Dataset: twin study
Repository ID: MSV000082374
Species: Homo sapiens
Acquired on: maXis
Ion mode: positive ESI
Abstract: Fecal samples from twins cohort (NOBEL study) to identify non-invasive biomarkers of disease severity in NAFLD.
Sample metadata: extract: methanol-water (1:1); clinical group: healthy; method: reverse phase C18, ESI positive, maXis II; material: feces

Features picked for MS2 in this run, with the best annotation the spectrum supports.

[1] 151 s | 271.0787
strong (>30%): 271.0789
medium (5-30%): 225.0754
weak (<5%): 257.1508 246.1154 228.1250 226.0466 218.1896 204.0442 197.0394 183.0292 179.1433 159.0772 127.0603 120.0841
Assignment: No confident match or formula.

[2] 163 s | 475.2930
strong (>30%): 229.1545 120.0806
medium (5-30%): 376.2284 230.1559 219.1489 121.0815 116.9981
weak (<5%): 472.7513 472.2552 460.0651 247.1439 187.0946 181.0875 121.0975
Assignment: Ion C25H39N4O5+, likely [M+H]+ of C25H38N4O5; structure open.
Peak formulas, by exact mass: m/z 247.1439 C14H19N2O2+; m/z 229.1545 C11H21N2O3+; m/z 219.1489 C13H19N2O+; m/z 120.0806 C8H10N+
Chance of each structure for C25H38N4O5 [M+H]+: CCC(C)C(NC(=O)C1CCCN1C(=O)C(Cc1ccccc1)NC(=O)C(N)C(C)C)C(=O)O (in silico), p=0.12; CC(C)CC(NC(=O)C1CCCN1C(=O)C(Cc1ccccc1)NC(=O)C(N)C(C)C)C(=O)O (in silico), p=0.05; something else, p=0.83

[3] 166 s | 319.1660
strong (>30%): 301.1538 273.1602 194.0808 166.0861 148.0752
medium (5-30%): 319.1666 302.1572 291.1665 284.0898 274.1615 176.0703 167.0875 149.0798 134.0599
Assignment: Ion C17H23N2O4+, likely [M+H]+ of C17H22N2O4; structure open.
Peak formulas, by exact mass: m/z 319.1666 precursor; m/z 301.1538 C17H21N2O3+; m/z 273.1602 C16H21N2O2+; m/z 194.0808 C10H12NO3+; m/z 176.0703 C10H10NO2+; m/z 166.0861 C9H12NO2+; m/z 148.0752 C9H10NO+; m/z 134.0599 C8H8NO+

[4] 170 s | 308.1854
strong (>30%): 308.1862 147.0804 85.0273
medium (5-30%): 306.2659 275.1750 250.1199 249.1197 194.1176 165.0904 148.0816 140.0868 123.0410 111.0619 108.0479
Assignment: Composition C17H26NO4+; not identified further. Class: Fatty Acyls.
Peak formulas, by exact mass: m/z 308.1862 precursor; m/z 250.1199 C14H18O4+•; m/z 194.1176 C11H16NO2+; m/z 165.0904 C10H13O2+; m/z 147.0804 C10H11O+; m/z 85.0273 C4H5O2+

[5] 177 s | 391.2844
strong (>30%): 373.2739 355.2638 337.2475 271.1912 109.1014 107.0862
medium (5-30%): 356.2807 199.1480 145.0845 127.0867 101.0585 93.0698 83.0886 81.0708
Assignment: Composition C24H39O4+; not identified further. Class: Steroids and steroid derivatives.
Peak formulas, by exact mass: m/z 373.2739 C24H37O3+; m/z 355.2638 C24H35O2+; m/z 271.1912 C15H27O4+; m/z 199.1480 C15H19+; m/z 145.0845 C7H13O3+; m/z 109.1014 C8H13+; m/z 107.0862 C8H11+; m/z 101.0585 C5H9O2+; m/z 93.0698 C7H9+

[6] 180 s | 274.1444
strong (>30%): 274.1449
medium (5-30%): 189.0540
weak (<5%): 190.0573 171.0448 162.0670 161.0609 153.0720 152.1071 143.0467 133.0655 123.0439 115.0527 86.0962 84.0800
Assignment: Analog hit: Piperine | O=C(C=CC=Cc1ccc2c(c1)OCO2)N1CCCCC1 | [M+H]+ | delta -12.0000 | -C. Formula C16H19NO3, [M+H]+. The formula is firmer than the structure.
Peak formulas, by exact mass: m/z 274.1449 precursor; m/z 189.0540 C11H9O3+; m/z 123.0439 C7H7O2+; m/z 115.0527 C9H7+; m/z 86.0962 C5H12N+; m/z 84.0800 C5H10N+

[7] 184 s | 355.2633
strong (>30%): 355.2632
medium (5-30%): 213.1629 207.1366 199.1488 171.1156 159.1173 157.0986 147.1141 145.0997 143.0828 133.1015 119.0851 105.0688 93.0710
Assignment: Composition C24H35O2+; not identified further. Class: Steroids and steroid derivatives. Possibly formed in the source.
Peak formulas, by exact mass: m/z 355.2632 precursor; m/z 213.1629 C16H21+; m/z 207.1366 C13H19O2+; m/z 171.1156 C13H15+; m/z 159.1173 C12H15+; m/z 145.0997 C11H13+; m/z 133.1015 C10H13+; m/z 119.0851 C9H11+; m/z 105.0688 C8H9+

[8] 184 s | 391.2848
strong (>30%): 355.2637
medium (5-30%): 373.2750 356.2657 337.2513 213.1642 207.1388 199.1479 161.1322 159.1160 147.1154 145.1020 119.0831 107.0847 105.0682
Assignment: [M+H-H2O]+, C24H40O5, CC(CCC(=O)O)C1CCC2C3C(O)CC4CC(O)CCC4(C)C3CC(O)C12C, cholic acid [level 2] Alternative with the same formula: CC(CCC(=O)O)C1CCC2(O)C3C(O)CC4CC(O)CCC4(C)C3CCC12C. (Lipids and lipid-like molecules > Steroids and steroid derivatives).
Peak formulas, by exact mass: m/z 355.2637 C24H35O2+; m/z 337.2513 C24H33O+; m/z 213.1642 C16H21+; m/z 199.1479 C15H19+; m/z 161.1322 C12H17+; m/z 159.1160 C12H15+; m/z 147.1154 C11H15+; m/z 107.0847 C8H11+; m/z 105.0682 C8H9+

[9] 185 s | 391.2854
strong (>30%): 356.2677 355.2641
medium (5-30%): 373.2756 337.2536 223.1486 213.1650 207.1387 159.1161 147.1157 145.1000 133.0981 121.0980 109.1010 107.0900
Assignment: Composition C24H39O4+; not identified further. Class: Steroids and steroid derivatives.
Peak formulas, by exact mass: m/z 355.2641 C24H35O2+; m/z 337.2536 C24H33O+; m/z 159.1161 C12H15+; m/z 147.1157 C11H15+; m/z 145.1000 C11H13+; m/z 109.1010 C8H13+

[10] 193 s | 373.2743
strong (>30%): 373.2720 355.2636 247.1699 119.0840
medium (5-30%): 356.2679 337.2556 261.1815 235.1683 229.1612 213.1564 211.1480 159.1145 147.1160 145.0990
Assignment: Composition C24H37O3+; not identified further. Class: Steroids and steroid derivatives.
Peak formulas, by exact mass: m/z 373.2720 precursor; m/z 355.2636 C24H35O2+; m/z 247.1699 C16H23O2+; m/z 235.1683 C15H23O2+; m/z 211.1480 C16H19+; m/z 147.1160 C11H15+; m/z 119.0840 C9H11+

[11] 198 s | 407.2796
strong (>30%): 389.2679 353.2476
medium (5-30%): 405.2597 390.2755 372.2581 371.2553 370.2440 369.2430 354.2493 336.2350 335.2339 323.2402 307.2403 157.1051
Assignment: Composition C24H39O5+; not identified further.
Peak formulas, by exact mass: m/z 389.2679 C24H37O4+; m/z 371.2553 C24H35O3+; m/z 353.2476 C24H33O2+; m/z 335.2339 C24H31O+; m/z 307.2403 C23H31+

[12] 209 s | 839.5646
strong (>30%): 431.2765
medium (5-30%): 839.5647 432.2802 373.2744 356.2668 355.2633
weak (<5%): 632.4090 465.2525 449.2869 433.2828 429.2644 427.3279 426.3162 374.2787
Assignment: Composition C48H80NaO10+; not identified further. Class: Steroids and steroid derivatives.
Peak formulas, by exact mass: m/z 839.5647 precursor; m/z 373.2744 C24H37O3+; m/z 355.2633 C24H35O2+

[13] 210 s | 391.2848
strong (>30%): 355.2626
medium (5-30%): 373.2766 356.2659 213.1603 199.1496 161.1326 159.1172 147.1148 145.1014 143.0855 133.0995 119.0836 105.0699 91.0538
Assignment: Composition C24H39O4+; not identified further. Class: Steroids and steroid derivatives.
Peak formulas, by exact mass: m/z 355.2626 C24H35O2+; m/z 161.1326 C12H17+; m/z 159.1172 C12H15+; m/z 145.1014 C11H13+; m/z 143.0855 C11H11+; m/z 133.0995 C10H13+; m/z 105.0699 C8H9+; m/z 91.0538 C7H7+

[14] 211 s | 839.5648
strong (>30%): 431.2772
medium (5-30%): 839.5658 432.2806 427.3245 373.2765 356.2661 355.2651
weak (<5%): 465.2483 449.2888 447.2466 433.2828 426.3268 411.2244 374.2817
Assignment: Composition C48H80NaO10+; not identified further. Class: Steroids and steroid derivatives.
Peak formulas, by exact mass: m/z 839.5658 precursor; m/z 449.2888 C26H41O6+

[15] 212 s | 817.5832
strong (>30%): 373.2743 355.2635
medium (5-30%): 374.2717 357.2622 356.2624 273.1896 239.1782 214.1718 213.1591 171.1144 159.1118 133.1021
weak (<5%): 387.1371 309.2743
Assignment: Composition C48H81O10+; not identified further.
Peak formulas, by exact mass: m/z 373.2743 C24H37O3+; m/z 357.2622 C20H37O5+; m/z 355.2635 C24H35O2+; m/z 239.1782 C18H23+

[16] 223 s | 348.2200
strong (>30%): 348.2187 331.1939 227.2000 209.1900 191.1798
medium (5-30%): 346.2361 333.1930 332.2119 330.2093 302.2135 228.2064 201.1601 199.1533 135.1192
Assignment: Ion C17H34NO4S+, likely [M+H]+ of C17H33NO4S; structure open.
Peak formulas, by exact mass: m/z 348.2187 precursor; m/z 331.1939 C17H31O4S+; m/z 330.2093 C17H32NO3S+; m/z 302.2135 C16H32NO2S+; m/z 227.2000 C14H27O2+; m/z 209.1900 C14H25O+; m/z 191.1798 C14H23+
Chance of each structure for C17H33NO4S [M+H]+: CCCCCCCCCCCC(CC(=O)O)SCC(N)C(=O)O (in silico), p=0.16; something else, p=0.84

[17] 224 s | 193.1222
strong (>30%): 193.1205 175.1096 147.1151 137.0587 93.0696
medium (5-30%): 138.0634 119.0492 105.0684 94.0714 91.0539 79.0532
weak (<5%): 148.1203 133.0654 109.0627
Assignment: Composition C12H17O2+; not identified further.
Peak formulas, by exact mass: m/z 193.1205 precursor; m/z 175.1096 C12H15O+; m/z 147.1151 C11H15+; m/z 137.0587 C8H9O2+; m/z 119.0492 C8H7O+; m/z 105.0684 C8H9+; m/z 93.0696 C7H9+; m/z 91.0539 C7H7+; m/z 79.0532 C6H7+

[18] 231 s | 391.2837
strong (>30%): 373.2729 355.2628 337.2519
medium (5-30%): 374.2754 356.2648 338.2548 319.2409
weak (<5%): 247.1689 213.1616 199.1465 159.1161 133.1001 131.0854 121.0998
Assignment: Composition C24H39O4+; not identified further. Class: Steroids and steroid derivatives. Possibly formed in the source.
Peak formulas, by exact mass: m/z 373.2729 C24H37O3+; m/z 355.2628 C24H35O2+; m/z 337.2519 C24H33O+; m/z 319.2409 C24H31+; m/z 247.1689 C16H23O2+

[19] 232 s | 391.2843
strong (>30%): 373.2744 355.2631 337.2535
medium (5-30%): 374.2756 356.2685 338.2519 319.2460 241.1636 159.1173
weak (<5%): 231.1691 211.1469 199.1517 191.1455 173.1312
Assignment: Formula C24H38O4, ion [M+H]+. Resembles 3a,7k-chenodeoxy-cholic-acid (CC(CCC(=O)O)C1CCC2C3C(=O)CC4CC(O)CCC4(C)C3CCC12C) but not peak for peak; possibly an isomer. Compound class: Steroids and steroid derivatives.
Peak formulas, by exact mass: m/z 373.2744 C24H37O3+; m/z 355.2631 C24H35O2+; m/z 337.2535 C24H33O+; m/z 173.1312 C13H17+

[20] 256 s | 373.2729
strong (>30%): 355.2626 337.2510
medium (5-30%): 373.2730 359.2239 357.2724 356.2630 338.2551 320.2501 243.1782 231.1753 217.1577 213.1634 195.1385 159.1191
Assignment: Composition C24H37O3+; not identified further.
Peak formulas, by exact mass: m/z 373.2730 precursor; m/z 355.2626 C24H35O2+; m/z 337.2510 C24H33O+; m/z 217.1577 C15H21O+; m/z 213.1634 C16H21+; m/z 195.1385 C12H19O2+
